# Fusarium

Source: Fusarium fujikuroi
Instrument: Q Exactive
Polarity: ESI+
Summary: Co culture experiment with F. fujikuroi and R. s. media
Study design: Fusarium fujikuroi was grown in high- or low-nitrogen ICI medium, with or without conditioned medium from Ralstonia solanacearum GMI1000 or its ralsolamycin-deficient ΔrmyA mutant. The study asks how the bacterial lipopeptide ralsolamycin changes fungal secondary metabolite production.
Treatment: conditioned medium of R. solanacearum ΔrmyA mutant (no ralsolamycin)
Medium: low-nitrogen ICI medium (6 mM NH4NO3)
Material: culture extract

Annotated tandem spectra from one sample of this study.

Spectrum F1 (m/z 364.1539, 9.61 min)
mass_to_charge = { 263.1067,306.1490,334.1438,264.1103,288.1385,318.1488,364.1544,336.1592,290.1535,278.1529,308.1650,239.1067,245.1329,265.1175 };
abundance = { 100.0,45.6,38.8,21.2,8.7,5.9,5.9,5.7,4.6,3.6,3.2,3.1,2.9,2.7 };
ann = ["C18H15O2+","C20H20NO2+ (C2H2O2 lost)","C21H20NO3+ (CH2O lost)","","C20H18NO+ (C2H4O3 lost)","C21H20NO2+ (CH2O2 lost)","C22H22NO4+ (precursor)","C21H22NO3+ (CO lost)","","","","","",""]
-> The ion is C22H22NO4+.

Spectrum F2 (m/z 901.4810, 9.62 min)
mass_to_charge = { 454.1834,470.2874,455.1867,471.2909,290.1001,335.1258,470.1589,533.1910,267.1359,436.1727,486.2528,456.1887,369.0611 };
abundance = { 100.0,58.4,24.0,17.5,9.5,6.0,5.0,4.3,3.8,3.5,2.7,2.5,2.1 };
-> Unassigned.

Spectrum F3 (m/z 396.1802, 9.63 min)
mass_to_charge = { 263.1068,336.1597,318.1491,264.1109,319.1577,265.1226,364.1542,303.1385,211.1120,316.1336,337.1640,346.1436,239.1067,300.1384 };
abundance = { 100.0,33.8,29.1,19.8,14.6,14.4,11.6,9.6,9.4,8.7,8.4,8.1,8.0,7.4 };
ann = ["C18H15O2+","C21H22NO3+ (C2H4O2 lost)","C21H20NO2+ (C2H6O3 lost)","","C21H21NO2+•","C18H17O2+","C22H22NO4+ (CH4O lost)","C21H19O2+ (C2H7NO3 lost)","C15H15O+","C21H18NO2+ (C2H8O3 lost)","","C22H20NO3+ (CH6O2 lost)","C16H15O2+","C21H18NO+ (C2H8O4 lost)"]
-> The ion is C23H26NO5+.

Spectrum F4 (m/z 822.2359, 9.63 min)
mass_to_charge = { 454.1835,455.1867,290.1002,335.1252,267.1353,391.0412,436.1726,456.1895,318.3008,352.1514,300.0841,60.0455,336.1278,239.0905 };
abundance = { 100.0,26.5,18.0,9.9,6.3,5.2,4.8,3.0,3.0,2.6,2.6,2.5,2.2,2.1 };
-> Unknown.

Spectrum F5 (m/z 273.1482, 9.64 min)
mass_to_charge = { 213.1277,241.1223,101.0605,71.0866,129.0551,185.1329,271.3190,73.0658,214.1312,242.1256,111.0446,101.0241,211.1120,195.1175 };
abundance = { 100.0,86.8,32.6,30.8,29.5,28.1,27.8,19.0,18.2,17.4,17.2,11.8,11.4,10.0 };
ann = ["C15H17O+ (C2H4O2 lost)","C16H17O2+ (CH4O lost)","C5H9O2+","C5H11+","C6H9O3+","C14H17+ (C3H4O3 lost)","","C4H9O+","","","C6H7O2+","C4H5O3+","C15H15O+ (C2H6O2 lost)","C15H15+ (C2H6O3 lost)"]
-> The ion is C17H21O3+.

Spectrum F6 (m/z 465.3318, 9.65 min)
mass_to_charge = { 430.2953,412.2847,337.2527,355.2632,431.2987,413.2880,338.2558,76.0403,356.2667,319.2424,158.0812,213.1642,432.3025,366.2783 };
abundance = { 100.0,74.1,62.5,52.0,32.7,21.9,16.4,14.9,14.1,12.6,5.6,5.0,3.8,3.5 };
ann = ["C26H40NO4+ (H2O + NH3 lost)","C26H38NO3+ (2 H2O + NH3 lost)","C24H33O+","C24H35O2+","","","","C2H6NO2+","","C24H31+","C7H12NO3+","C16H21+","",""]
-> Ion C26H45N2O5+, likely [M+NH4]+ of C26H41NO5; structure open. Class: Steroids and steroid derivatives.
Chance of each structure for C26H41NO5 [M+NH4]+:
  0.12 CC(CCC(=O)NCC(=O)O)C1CCC2C3CCC4CC(=O)CCC4(C)C3CC(O)C12C (in silico)
  0.88 other

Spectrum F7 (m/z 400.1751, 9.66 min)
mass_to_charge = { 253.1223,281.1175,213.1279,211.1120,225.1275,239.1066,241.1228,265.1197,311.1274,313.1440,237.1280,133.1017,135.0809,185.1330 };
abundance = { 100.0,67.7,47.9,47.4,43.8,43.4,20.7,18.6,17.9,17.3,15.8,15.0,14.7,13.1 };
ann = ["C17H17O2+","C18H17O3+","C15H17O+","C15H15O+","C16H17O+","C16H15O2+","C16H17O2+","","","C19H21O4+ (C3H5NO2 lost)","C17H17O+","C10H13+","C9H11O+","C14H17+"]
-> The ion is C22H26NO6+.

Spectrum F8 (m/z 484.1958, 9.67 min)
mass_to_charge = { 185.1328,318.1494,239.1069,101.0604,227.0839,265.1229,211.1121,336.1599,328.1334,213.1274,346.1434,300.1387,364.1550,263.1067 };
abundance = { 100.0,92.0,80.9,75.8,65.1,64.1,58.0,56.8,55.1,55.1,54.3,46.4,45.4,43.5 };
ann = ["C14H17+","C21H20NO2+","C16H15O2+","C5H9O2+","","C18H17O2+","C15H15O+","C21H22NO3+","","C15H17O+","C19H22O6+•","C21H18NO+","C22H22NO4+","C18H15O2+"]
-> Ion C26H30NO8+, likely [M+H]+ of C26H29NO8; structure open.
